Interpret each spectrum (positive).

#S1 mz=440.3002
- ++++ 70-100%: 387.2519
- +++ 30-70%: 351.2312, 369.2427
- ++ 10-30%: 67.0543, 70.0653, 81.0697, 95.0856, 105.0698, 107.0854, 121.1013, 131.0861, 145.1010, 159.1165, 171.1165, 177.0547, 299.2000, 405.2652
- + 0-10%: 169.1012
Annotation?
C24H42NO6+; most likely C24H38O6 as [M+NH4]+. No structure assigned. Retention time: 309 s.
Candidates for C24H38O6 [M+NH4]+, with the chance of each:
CC(CCC(=O)O)C1CCC2C3C(O)C(=O)C4CC(O)CCC4(C)C3CC(O)C12C 9%
Monoketocholic acid, CC(CCC(=O)O)C1CCC2C3C(O)CC4CC(O)CC(=O)C4(C)C3CC(O)C12C 7%
CC(CCC(=O)O)C1CCC2C3C(O)CC4CC(=O)C(O)CC4(C)C3CC(O)C12C 7%
none of these 77%
Peak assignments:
67.0543 C5H7+
81.0697 C6H9+
95.0856 C7H11+
105.0698 C8H9+
107.0854 C8H11+
121.1013 C9H13+
131.0861 C10H11+
145.1010 C11H13+
159.1165 C12H15+
169.1012 C13H13+
171.1165 C13H15+
177.0547 C10H9O3+
351.2312 C24H31O2+ (loss of H11NO4)
369.2427 C24H33O3+ (loss of H9NO3)
387.2519 C24H35O4+ (loss of 2 H2O + NH3)

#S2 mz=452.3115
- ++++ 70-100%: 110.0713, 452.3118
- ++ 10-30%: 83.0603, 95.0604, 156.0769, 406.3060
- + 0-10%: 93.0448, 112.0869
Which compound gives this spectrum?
C24H42N3O5+; most likely C24H41N3O5 as [M+H]+. No structure assigned. Class: Carboxylic acids and derivatives. Retention time: 303 s.
Candidates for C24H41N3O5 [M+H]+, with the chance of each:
O=C(O)CCCCCCCCCCCCCCCCC(=O)NC(Cc1cnc[nH]1)C(=O)O (in silico) 9%
O=C(CCCCCCCC1OC1CCCCCCCCO)NC(Cc1cnc[nH]1)C(=O)O (in silico) 5%
none of these 86%
Peak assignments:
83.0603 C4H7N2+
93.0448 C5H5N2+
95.0604 C5H7N2+
110.0713 C5H8N3+
112.0869 C5H10N3+
156.0769 C6H10N3O2+
406.3060 C23H40N3O3+ (loss of CH2O2)
452.3118 precursor

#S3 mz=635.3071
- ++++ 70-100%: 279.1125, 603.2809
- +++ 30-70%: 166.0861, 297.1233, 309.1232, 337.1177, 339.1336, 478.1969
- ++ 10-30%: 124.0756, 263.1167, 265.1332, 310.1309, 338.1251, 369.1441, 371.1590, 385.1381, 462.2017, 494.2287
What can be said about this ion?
C34H43N4O8+; most likely C34H42N4O8 as [M+H]+. No structure assigned. Retention time: 306 s.
Candidates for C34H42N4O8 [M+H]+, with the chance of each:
CCC1=C(C)C(=O)NC1Cc1[nH]c2c(c1C)C(=O)C(C(=O)OC)C2c1[nH]c(CC2NC(=O)C(CCO)=C2C)c(C)c1CCC(=O)O (in silico) 7%
C=CC1=C(C)C(Cc2[nH]c(C3c4[nH]c(CC5NC(=O)C(C)C5CCO)c(C)c4C(=O)C3C(=O)OC)c(CCC(=O)O)c2C)NC1=O (in silico) 3%
none of these 90%
Peak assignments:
124.0756 C7H10NO+
166.0861 C9H12NO2+
265.1332 C17H17N2O+
279.1125 C17H15N2O2+
297.1233 C17H17N2O3+
309.1232 C18H17N2O3+
310.1309 C18H18N2O3+•
337.1177 C19H17N2O4+
338.1251 C19H18N2O4+•
339.1336 C19H19N2O4+
369.1441 C20H21N2O5+
371.1590 C20H23N2O5+
462.2017 C26H28N3O5+
478.1969 C26H28N3O6+
494.2287 C27H32N3O6+
603.2809 C33H39N4O7+ (loss of CH4O)

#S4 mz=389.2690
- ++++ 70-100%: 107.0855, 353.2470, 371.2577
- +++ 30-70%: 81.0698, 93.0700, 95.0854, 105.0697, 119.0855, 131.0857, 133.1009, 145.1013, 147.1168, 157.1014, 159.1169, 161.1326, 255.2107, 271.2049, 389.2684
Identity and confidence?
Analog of Bufalin (CC12CCC(O)CC1CCC1C2CCC2(C)C(c3ccc(=O)oc3)CCC12O); mass difference +2.0157, +H2. 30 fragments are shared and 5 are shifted. Likely C24H36O4, observed as [M+H]+. Reads as two more hydrogens (a reduced form). The link is tentative. Retention time: 300 s.
Peak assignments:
81.0698 C6H9+
93.0700 C7H9+
95.0854 C7H11+
105.0697 C8H9+
107.0855 C8H11+
119.0855 C9H11+
131.0857 C10H11+
133.1009 C10H13+
145.1013 C11H13+
147.1168 C11H15+
157.1014 C12H13+
159.1169 C12H15+
161.1326 C12H17+
255.2107 C19H27+
353.2470 C24H33O2+ (loss of 2 H2O)
371.2577 C24H35O3+ (loss of H2O)
389.2684 precursor

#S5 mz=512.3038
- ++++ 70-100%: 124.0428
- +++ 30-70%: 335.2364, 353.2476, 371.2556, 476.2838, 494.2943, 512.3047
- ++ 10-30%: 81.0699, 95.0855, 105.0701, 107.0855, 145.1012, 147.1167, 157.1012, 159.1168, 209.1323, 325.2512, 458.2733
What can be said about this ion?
C27H46NO6S+; most likely C27H45NO6S as [M+H]+. No structure assigned. Class: Steroids and steroid derivatives. Retention time: 308 s.
Candidates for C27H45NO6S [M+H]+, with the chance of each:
CC(CCC(=O)NCCS(C)(=O)=O)C1CCC2C3C(O)CC4CC(O)CCC4(C)C3CC(=O)C12C (in silico) 13%
none of these 87%
Peak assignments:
81.0699 C6H9+
95.0855 C7H11+
105.0701 C8H9+
107.0855 C8H11+
124.0428 C3H10NO2S+
145.1012 C11H13+
147.1167 C11H15+
157.1012 C12H13+
159.1168 C12H15+
209.1323 C16H17+
335.2364 C24H31O+
353.2476 C24H33O2+
458.2733 C27H40NO3S+ (loss of 3 H2O)
476.2838 C27H42NO4S+ (loss of 2 H2O)
494.2943 C27H44NO5S+ (loss of H2O)
512.3047 precursor

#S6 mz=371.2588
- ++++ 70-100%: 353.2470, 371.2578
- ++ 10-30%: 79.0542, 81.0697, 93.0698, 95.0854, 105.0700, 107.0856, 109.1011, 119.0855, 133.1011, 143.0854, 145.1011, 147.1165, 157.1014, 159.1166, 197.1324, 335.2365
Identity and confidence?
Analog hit: Gitoxigenin | CC12CCC(O)CC1CCC1C2CCC2(C)C(C3=CC(=O)OC3)C(O)CC12O | [M+H-H2O]+ | delta -1.9793 | +CH2 -O. (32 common, 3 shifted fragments) That gives C24H35O3+. The formula is firmer than the structure. May be an in-source fragment of S4. Retention time: 303 s.
Peak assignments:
79.0542 C6H7+
81.0697 C6H9+
93.0698 C7H9+
95.0854 C7H11+
105.0700 C8H9+
107.0856 C8H11+
109.1011 C8H13+
119.0855 C9H11+
133.1011 C10H13+
143.0854 C11H11+
145.1011 C11H13+
147.1165 C11H15+
157.1014 C12H13+
159.1166 C12H15+
197.1324 C15H17+
335.2365 C24H31O+ (loss of 2 H2O)
353.2470 C24H33O2+ (loss of H2O)
371.2578 precursor

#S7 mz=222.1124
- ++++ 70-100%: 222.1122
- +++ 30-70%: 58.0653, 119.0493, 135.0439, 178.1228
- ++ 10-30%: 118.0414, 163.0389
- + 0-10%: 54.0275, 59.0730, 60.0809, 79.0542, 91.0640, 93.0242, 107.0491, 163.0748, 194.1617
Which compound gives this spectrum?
Ion formula C12H16NO3+; adduct and structure open. Retention time: 306 s.
Peak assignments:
58.0653 C3H8N+
60.0809 C3H10N+
79.0542 C6H7+
107.0491 C7H7O+
118.0414 C8H6O+•
119.0493 C8H7O+
135.0439 C8H7O2+ (loss of C4H9NO)
163.0389 C9H7O3+ (loss of C3H9N)
163.0748 C10H11O2+ (loss of C2H5NO)
178.1228 C11H16NO+ (loss of CO2)
222.1122 precursor

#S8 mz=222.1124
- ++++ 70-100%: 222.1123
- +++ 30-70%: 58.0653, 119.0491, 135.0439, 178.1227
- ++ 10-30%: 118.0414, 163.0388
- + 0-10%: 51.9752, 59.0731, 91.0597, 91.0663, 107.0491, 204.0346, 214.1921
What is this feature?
Ion formula C12H16NO3+; adduct and structure open. Retention time: 310 s.
Peak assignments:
58.0653 C3H8N+
107.0491 C7H7O+
118.0414 C8H6O+•
119.0491 C8H7O+
135.0439 C8H7O2+ (loss of C4H9NO)
163.0388 C9H7O3+ (loss of C3H9N)
178.1227 C11H16NO+ (loss of CO2)
222.1123 precursor

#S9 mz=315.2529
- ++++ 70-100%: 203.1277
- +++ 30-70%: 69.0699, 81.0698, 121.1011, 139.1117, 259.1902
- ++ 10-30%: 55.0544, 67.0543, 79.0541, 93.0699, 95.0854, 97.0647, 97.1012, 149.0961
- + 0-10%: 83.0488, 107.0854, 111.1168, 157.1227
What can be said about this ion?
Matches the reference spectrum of Dibutyl sebacate. Formula C18H34O4, ion [M+H]+, structure CCCCOC(=O)CCCCCCCCC(=O)OCCCC. Retention time: 301 s.
Peak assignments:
55.0544 C4H7+
67.0543 C5H7+
69.0699 C5H9+
79.0541 C6H7+
81.0698 C6H9+
83.0488 C5H7O+
93.0699 C7H9+
95.0854 C7H11+
97.0647 C6H9O+
97.1012 C7H13+
107.0854 C8H11+
111.1168 C8H15+
121.1011 C9H13+
139.1117 C9H15O+
149.0961 C10H13O+
157.1227 C9H17O2+ (*CCCCC(=O)OCCCC)
203.1277 C10H19O4+
259.1902 C14H27O4+ (*OC(=O)CCCCCCCCC(=O)OCCCC)

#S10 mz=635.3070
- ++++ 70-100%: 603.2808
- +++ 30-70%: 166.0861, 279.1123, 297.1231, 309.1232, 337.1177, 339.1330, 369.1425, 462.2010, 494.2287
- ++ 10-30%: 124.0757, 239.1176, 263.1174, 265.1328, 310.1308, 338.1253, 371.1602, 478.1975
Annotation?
C34H43N4O8+; most likely C34H42N4O8 as [M+H]+. No structure assigned. Class: Tetrapyrroles and derivatives. Retention time: 302 s.
Candidates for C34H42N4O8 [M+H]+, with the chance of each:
CCC1=C(C)C(=O)NC1Cc1[nH]c2c(c1C)C(=O)C(C(=O)OC)C2c1[nH]c(CC2NC(=O)C(CCO)=C2C)c(C)c1CCC(=O)O (in silico) 7%
C=CC1=C(C)C(Cc2[nH]c(C3c4[nH]c(CC5NC(=O)C(C)C5CCO)c(C)c4C(=O)C3C(=O)OC)c(CCC(=O)O)c2C)NC1=O (in silico) 3%
none of these 90%
Peak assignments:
124.0757 C7H10NO+
166.0861 C9H12NO2+
239.1176 C15H15N2O+
263.1174 C17H15N2O+
265.1328 C17H17N2O+
279.1123 C17H15N2O2+
297.1231 C17H17N2O3+
309.1232 C18H17N2O3+
310.1308 C18H18N2O3+•
337.1177 C19H17N2O4+
338.1253 C19H18N2O4+•
339.1330 C19H19N2O4+
369.1425 C17H23NO8+•
371.1602 C20H23N2O5+
462.2010 C26H28N3O5+
478.1975 C26H28N3O6+
494.2287 C27H32N3O6+
603.2808 C33H39N4O7+ (loss of CH4O)

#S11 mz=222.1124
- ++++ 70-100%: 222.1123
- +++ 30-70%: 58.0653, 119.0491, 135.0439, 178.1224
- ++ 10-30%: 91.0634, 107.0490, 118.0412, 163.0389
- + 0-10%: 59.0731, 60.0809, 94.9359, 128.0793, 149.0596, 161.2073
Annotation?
Ion formula C12H16NO3+; adduct and structure open. Retention time: 302 s.
Peak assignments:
58.0653 C3H8N+
60.0809 C3H10N+
107.0490 C7H7O+
118.0412 C8H6O+•
119.0491 C8H7O+
135.0439 C8H7O2+ (loss of C4H9NO)
149.0596 C9H9O2+ (loss of C3H7NO)
163.0389 C9H7O3+ (loss of C3H9N)
178.1224 C11H16NO+ (loss of CO2)
222.1123 precursor

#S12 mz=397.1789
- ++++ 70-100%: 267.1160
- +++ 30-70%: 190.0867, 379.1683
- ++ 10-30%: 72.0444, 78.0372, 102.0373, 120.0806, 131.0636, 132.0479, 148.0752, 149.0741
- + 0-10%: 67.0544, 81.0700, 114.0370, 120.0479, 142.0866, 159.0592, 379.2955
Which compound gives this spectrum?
C19H29N2O5S+; most likely C19H28N2O5S as [M+H]+. No structure assigned. Retention time: 310 s.
Candidates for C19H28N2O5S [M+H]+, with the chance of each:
CC(C)(CO)C(O)C(=O)NCCC(=O)NCCSC(=O)Cc1ccccc1 (in silico) 24%
none of these 76%
Peak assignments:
67.0544 C5H7+
72.0444 C3H6NO+
78.0372 C2H8NS+
81.0700 C6H9+
102.0373 C4H8NS+
114.0370 C5H8NS+
120.0479 C4H10NOS+
120.0806 C8H10N+
131.0636 C5H11N2S+
132.0479 C5H10NOS+
142.0866 C7H12NO2+
148.0752 C9H10NO+
149.0741 C5H13N2OS+
159.0592 C6H11N2OS+
190.0867 C11H12NO2+
267.1160 C13H19N2O2S+
379.1683 C19H27N2O4S+ (loss of H2O)

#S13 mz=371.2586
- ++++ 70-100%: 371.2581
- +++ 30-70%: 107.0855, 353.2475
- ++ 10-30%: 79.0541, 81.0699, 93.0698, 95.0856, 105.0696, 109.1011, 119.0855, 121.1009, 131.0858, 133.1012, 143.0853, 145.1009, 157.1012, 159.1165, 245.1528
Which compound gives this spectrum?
The ion is best explained as C24H35O3+. Retention time: 300 s.
Peak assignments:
79.0541 C6H7+
81.0699 C6H9+
93.0698 C7H9+
95.0856 C7H11+
105.0696 C8H9+
107.0855 C8H11+
109.1011 C8H13+
119.0855 C9H11+
121.1009 C9H13+
131.0858 C10H11+
133.1012 C10H13+
143.0853 C11H11+
145.1009 C11H13+
157.1012 C12H13+
159.1165 C12H15+
245.1528 C16H21O2+
353.2475 C24H33O2+ (loss of H2O)
371.2581 precursor

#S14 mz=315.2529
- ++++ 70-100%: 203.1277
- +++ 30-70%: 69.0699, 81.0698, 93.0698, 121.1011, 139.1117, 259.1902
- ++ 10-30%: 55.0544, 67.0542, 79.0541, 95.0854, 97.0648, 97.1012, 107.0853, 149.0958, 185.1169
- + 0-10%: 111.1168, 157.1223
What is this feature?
[M+H]+ of Dibutyl sebacate (C18H34O4); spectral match. CCCCOC(=O)CCCCCCCCC(=O)OCCCC. Retention time: 304 s.
Peak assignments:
55.0544 C4H7+
67.0542 C5H7+
69.0699 C5H9+
79.0541 C6H7+
81.0698 C6H9+
93.0698 C7H9+
95.0854 C7H11+
97.0648 C6H9O+
97.1012 C7H13+
107.0853 C8H11+
111.1168 C8H15+
121.1011 C9H13+
139.1117 C9H15O+
149.0958 C10H13O+
157.1223 C9H17O2+ (*CCCCC(=O)OCCCC)
185.1169 C10H17O3+
203.1277 C10H19O4+
259.1902 C14H27O4+ (*OC(=O)CCCCCCCCC(=O)OCCCC)

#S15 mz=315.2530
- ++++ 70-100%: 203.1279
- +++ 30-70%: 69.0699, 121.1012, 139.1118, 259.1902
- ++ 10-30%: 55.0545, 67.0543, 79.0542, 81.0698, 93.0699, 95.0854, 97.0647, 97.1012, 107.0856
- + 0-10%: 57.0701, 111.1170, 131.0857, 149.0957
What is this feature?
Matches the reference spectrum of Dibutyl sebacate. Formula C18H34O4, ion [M+H]+, structure CCCCOC(=O)CCCCCCCCC(=O)OCCCC. Retention time: 297 s.
Peak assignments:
55.0545 C4H7+
57.0701 C4H9+ (*CCCC)
67.0543 C5H7+
69.0699 C5H9+
79.0542 C6H7+
81.0698 C6H9+
93.0699 C7H9+
95.0854 C7H11+
97.0647 C6H9O+
97.1012 C7H13+
107.0856 C8H11+
111.1170 C8H15+
121.1012 C9H13+
131.0857 C10H11+
139.1118 C9H15O+
149.0957 C10H13O+
203.1279 C10H19O4+
259.1902 C14H27O4+ (*OC(=O)CCCCCCCCC(=O)OCCCC)

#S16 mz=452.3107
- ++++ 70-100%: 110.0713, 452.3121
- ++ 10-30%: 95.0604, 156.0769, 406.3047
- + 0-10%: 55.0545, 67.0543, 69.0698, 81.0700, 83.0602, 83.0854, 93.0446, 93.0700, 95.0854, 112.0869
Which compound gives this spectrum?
C24H42N3O5+; most likely C24H41N3O5 as [M+H]+. No structure assigned. Class: Carboxylic acids and derivatives. Retention time: 311 s.
Candidates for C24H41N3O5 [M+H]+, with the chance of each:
O=C(O)CCCCCCCCCCCCCCCCC(=O)NC(Cc1cnc[nH]1)C(=O)O (in silico) 9%
O=C(CCCCCCCC1OC1CCCCCCCCO)NC(Cc1cnc[nH]1)C(=O)O (in silico) 5%
none of these 86%
Peak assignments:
55.0545 C4H7+
67.0543 C5H7+
69.0698 C5H9+
81.0700 C6H9+
83.0602 C4H7N2+
83.0854 C6H11+
93.0446 C5H5N2+
93.0700 C7H9+
95.0604 C5H7N2+
95.0854 C7H11+
110.0713 C5H8N3+
112.0869 C5H10N3+
156.0769 C6H10N3O2+
452.3121 precursor

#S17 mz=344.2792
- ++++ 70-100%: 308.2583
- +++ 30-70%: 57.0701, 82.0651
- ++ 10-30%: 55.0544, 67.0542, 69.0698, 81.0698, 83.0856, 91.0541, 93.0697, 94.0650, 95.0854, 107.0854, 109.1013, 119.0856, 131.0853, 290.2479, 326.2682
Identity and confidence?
Ion formula C19H38NO4+; adduct and structure open. Retention time: 302 s.
Peak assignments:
55.0544 C4H7+
57.0701 C4H9+
67.0542 C5H7+
69.0698 C5H9+
81.0698 C6H9+
82.0651 C5H8N+
83.0856 C6H11+
91.0541 C7H7+
93.0697 C7H9+
94.0650 C6H8N+
95.0854 C7H11+
107.0854 C8H11+
109.1013 C8H13+
119.0856 C9H11+
131.0853 C10H11+
290.2479 C19H32NO+ (loss of 3 H2O)
308.2583 C19H34NO2+ (loss of 2 H2O)
326.2682 C19H36NO3+ (loss of H2O)

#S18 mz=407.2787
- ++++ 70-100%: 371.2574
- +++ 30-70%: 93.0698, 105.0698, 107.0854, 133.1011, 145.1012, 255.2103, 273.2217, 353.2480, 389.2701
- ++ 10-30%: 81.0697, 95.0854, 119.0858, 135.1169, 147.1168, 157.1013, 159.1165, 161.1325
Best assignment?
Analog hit: cholic acid | CC(CCC(=O)O)C1CCC2C3C(O)CC4CC(O)CCC4(C)C3CC(O)C12C | [M+H-H2O]+ | delta +15.9949 | +O. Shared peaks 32, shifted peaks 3. That gives C24H39O5+. Likely change: an extra oxygen (hydroxylated or oxidized form). The scaffold is a hypothesis. Retention time: 300 s.
Peak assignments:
81.0697 C6H9+
93.0698 C7H9+
95.0854 C7H11+
105.0698 C8H9+
107.0854 C8H11+
119.0858 C9H11+
133.1011 C10H13+
135.1169 C10H15+
145.1012 C11H13+
147.1168 C11H15+
157.1013 C12H13+
159.1165 C12H15+
161.1325 C12H17+
353.2480 C24H33O2+ (loss of 3 H2O)
371.2574 C24H35O3+ (loss of 2 H2O)

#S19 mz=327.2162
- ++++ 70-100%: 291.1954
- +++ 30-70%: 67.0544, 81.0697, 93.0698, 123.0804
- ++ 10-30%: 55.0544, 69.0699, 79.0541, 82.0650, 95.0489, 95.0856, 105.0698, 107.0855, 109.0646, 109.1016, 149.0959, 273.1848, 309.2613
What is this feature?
Ion formula C18H31O5+; adduct and structure open. Retention time: 299 s.
Peak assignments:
55.0544 C4H7+
67.0544 C5H7+
69.0699 C5H9+
79.0541 C6H7+
81.0697 C6H9+
93.0698 C7H9+
95.0489 C6H7O+
95.0856 C7H11+
105.0698 C8H9+
107.0855 C8H11+
109.0646 C7H9O+
109.1016 C8H13+
123.0804 C8H11O+
149.0959 C10H13O+
273.1848 C18H25O2+ (loss of 3 H2O)
291.1954 C18H27O3+ (loss of 2 H2O)

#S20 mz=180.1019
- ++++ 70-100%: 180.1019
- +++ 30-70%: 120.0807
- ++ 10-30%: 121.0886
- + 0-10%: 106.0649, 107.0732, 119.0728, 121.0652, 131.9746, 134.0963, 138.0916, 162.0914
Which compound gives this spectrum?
Ion formula C10H14NO2+; adduct and structure open. Possibly formed in the source. Retention time: 311 s.
Peak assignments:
106.0649 C7H8N+ (loss of C3H6O2)
120.0807 C8H10N+ (loss of C2H4O2)
121.0652 C8H9O+ (loss of C2H5NO)
121.0886 C8H11N+•
134.0963 C9H12N+ (loss of CH2O2)
138.0916 C8H12NO+ (loss of C2H2O)
162.0914 C10H12NO+ (loss of H2O)
180.1019 precursor

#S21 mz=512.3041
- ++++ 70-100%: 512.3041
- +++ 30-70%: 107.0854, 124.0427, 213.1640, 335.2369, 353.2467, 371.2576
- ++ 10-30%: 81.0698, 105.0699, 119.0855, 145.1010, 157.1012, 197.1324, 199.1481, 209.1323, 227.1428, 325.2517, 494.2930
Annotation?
Ion formula C27H46NO6S+; adduct and structure open. Class: Steroids and steroid derivatives. Retention time: 297 s.
Peak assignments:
81.0698 C6H9+
105.0699 C8H9+
107.0854 C8H11+
119.0855 C9H11+
124.0427 C3H10NO2S+
145.1010 C11H13+
157.1012 C12H13+
197.1324 C15H17+
199.1481 C15H19+
209.1323 C16H17+
213.1640 C16H21+
227.1428 C16H19O+
325.2517 C23H33O+
335.2369 C24H31O+
353.2467 C24H33O2+
371.2576 C24H35O3+
494.2930 C27H44NO5S+ (loss of H2O)
512.3041 precursor

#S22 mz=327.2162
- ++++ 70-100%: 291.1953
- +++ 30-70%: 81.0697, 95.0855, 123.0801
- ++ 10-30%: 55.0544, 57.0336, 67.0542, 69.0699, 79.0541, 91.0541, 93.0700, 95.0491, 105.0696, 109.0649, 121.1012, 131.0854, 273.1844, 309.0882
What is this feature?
Ion formula C18H31O5+; adduct and structure open. Retention time: 305 s.
Peak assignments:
55.0544 C4H7+
57.0336 C3H5O+
67.0542 C5H7+
69.0699 C5H9+
79.0541 C6H7+
81.0697 C6H9+
91.0541 C7H7+
93.0700 C7H9+
95.0491 C6H7O+
95.0855 C7H11+
105.0696 C8H9+
109.0649 C7H9O+
121.1012 C9H13+
123.0801 C8H11O+
131.0854 C10H11+
273.1844 C18H25O2+ (loss of 3 H2O)
291.1953 C18H27O3+ (loss of 2 H2O)

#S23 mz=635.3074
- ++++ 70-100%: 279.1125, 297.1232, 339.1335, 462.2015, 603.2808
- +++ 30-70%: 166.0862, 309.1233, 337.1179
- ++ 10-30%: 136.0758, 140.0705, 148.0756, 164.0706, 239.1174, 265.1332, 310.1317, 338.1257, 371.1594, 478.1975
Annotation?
C34H43N4O8+; most likely C34H42N4O8 as [M+H]+. No structure assigned. Class: Tetrapyrroles and derivatives. Retention time: 310 s.
Candidates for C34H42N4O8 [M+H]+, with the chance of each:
CCC1=C(C)C(=O)NC1Cc1[nH]c2c(c1C)C(=O)C(C(=O)OC)C2c1[nH]c(CC2NC(=O)C(CCO)=C2C)c(C)c1CCC(=O)O (in silico) 7%
C=CC1=C(C)C(Cc2[nH]c(C3c4[nH]c(CC5NC(=O)C(C)C5CCO)c(C)c4C(=O)C3C(=O)OC)c(CCC(=O)O)c2C)NC1=O (in silico) 3%
none of these 90%
Peak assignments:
136.0758 C8H10NO+
140.0705 C7H10NO2+
148.0756 C9H10NO+
164.0706 C9H10NO2+
166.0862 C9H12NO2+
239.1174 C15H15N2O+
265.1332 C17H17N2O+
279.1125 C17H15N2O2+
297.1232 C17H17N2O3+
309.1233 C18H17N2O3+
310.1317 C18H18N2O3+•
337.1179 C19H17N2O4+
338.1257 C19H18N2O4+•
339.1335 C19H19N2O4+
371.1594 C20H23N2O5+
462.2015 C26H28N3O5+
478.1975 C26H28N3O6+
603.2808 C33H39N4O7+ (loss of CH4O)

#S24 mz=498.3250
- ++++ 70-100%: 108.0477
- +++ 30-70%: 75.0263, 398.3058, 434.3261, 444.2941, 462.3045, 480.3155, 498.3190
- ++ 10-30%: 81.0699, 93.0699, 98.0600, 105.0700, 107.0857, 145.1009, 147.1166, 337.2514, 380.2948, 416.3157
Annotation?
C27H48NO5S+; most likely C27H47NO5S as [M+H]+. No structure assigned. Class: Steroids and steroid derivatives. Retention time: 308 s.
Candidates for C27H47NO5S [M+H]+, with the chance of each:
CC(CCC(=O)NCCS(C)=O)C1CCC2C3C(O)CC4CC(O)CCC4(C)C3CC(O)C12C 19%
CC(CCC(=O)NCCS(C)=O)C1CCC2C3C(O)C(O)C4CC(O)CCC4(C)C3CCC12C (in silico) 11%
none of these 70%
Peak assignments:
75.0263 C3H7S+
81.0699 C6H9+
93.0699 C7H9+
98.0600 C5H8NO+
105.0700 C8H9+
107.0857 C8H11+
108.0477 C3H10NOS+
145.1009 C11H13+
147.1166 C11H15+
380.2948 C26H38NO+
398.3058 C26H40NO2+
416.3157 C26H42NO3+ (loss of CH6O2S)
434.3261 C26H44NO4+ (loss of CH4OS)
444.2941 C27H42NO2S+ (loss of 3 H2O)
462.3045 C27H44NO3S+ (loss of 2 H2O)
480.3155 C27H46NO4S+ (loss of H2O)
498.3190 precursor

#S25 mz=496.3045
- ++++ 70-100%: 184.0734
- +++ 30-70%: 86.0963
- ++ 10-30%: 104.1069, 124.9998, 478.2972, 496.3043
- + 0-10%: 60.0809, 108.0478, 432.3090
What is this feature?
Lipid PC 15:0 (C23H46NO8P, [M+H]+); chains and positions are not fixed. Retention time: 301 s.
Peak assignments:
60.0809 C3H10N+
86.0963 C5H12N+
104.1069 C5H14NO+
124.9998 C2H6O4P+
184.0734 C5H15NO4P+
496.3043 precursor

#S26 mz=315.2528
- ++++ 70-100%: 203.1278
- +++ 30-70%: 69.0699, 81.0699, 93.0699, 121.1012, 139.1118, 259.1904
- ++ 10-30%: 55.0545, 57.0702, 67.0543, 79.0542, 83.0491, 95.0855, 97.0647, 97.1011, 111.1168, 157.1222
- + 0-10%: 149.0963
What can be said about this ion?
Level 2: Dibutyl sebacate | C18H34O4 | [M+H]+ | CCCCOC(=O)CCCCCCCCC(=O)OCCCC. Retention time: 308 s.
Peak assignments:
55.0545 C4H7+
57.0702 C4H9+ (*CCCC)
67.0543 C5H7+
69.0699 C5H9+
79.0542 C6H7+
81.0699 C6H9+
83.0491 C5H7O+
93.0699 C7H9+
95.0855 C7H11+
97.0647 C6H9O+
97.1011 C7H13+
111.1168 C8H15+
121.1012 C9H13+
139.1118 C9H15O+
149.0963 C10H13O+
157.1222 C9H17O2+ (*CCCCC(=O)OCCCC)
203.1278 C10H19O4+
259.1904 C14H27O4+ (*OC(=O)CCCCCCCCC(=O)OCCCC)

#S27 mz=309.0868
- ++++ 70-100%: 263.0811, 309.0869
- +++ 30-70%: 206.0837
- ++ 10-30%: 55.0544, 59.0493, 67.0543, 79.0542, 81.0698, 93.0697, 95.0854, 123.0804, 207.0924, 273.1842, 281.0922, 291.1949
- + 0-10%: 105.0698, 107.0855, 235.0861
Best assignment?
Ion formula C17H13N2O4+; adduct and structure open. Retention time: 304 s.
Peak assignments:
67.0543 C5H7+
79.0542 C6H7+
206.0837 C14H10N2+•
207.0924 C14H11N2+
235.0861 C15H11N2O+ (loss of C2H2O3)
263.0811 C16H11N2O2+ (loss of CH2O2)
281.0922 C16H13N2O3+ (loss of CO)
309.0869 precursor

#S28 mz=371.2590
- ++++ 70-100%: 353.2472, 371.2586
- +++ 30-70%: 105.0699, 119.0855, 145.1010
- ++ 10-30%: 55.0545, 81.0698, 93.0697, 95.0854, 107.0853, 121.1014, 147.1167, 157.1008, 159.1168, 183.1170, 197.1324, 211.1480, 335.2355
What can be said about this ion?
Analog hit: Gitoxigenin | CC12CCC(O)CC1CCC1C2CCC2(C)C(C3=CC(=O)OC3)C(O)CC12O | [M+H-H2O]+ | delta -1.9793 | +CH2 -O. 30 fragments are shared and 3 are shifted. Ion formula C24H35O3+. The link is tentative. Retention time: 307 s.
Peak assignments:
81.0698 C6H9+
93.0697 C7H9+
95.0854 C7H11+
105.0699 C8H9+
107.0853 C8H11+
119.0855 C9H11+
121.1014 C9H13+
145.1010 C11H13+
147.1167 C11H15+
157.1008 C12H13+
159.1168 C12H15+
183.1170 C14H15+
197.1324 C15H17+
211.1480 C16H19+
353.2472 C24H33O2+ (loss of H2O)
371.2586 precursor

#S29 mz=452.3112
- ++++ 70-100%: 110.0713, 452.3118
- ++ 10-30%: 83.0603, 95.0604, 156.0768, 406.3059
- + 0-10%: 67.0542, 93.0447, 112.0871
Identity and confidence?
C24H42N3O5+; most likely C24H41N3O5 as [M+H]+. No structure assigned. Retention time: 307 s.
Candidates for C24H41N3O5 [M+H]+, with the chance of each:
O=C(O)CCCCCCCCCCCCCCCCC(=O)NC(Cc1cnc[nH]1)C(=O)O (in silico) 9%
O=C(CCCCCCCC1OC1CCCCCCCCO)NC(Cc1cnc[nH]1)C(=O)O (in silico) 5%
none of these 86%
Peak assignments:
67.0542 C5H7+
83.0603 C4H7N2+
93.0447 C5H5N2+
95.0604 C5H7N2+
110.0713 C5H8N3+
112.0871 C5H10N3+
156.0768 C6H10N3O2+
406.3059 C23H40N3O3+ (loss of CH2O2)
452.3118 precursor

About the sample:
Species: Mus musculus
Mass spectrometer: Q Exactive
Run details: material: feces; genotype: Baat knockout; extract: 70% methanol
Study: BAAT knockout mouse metabolome
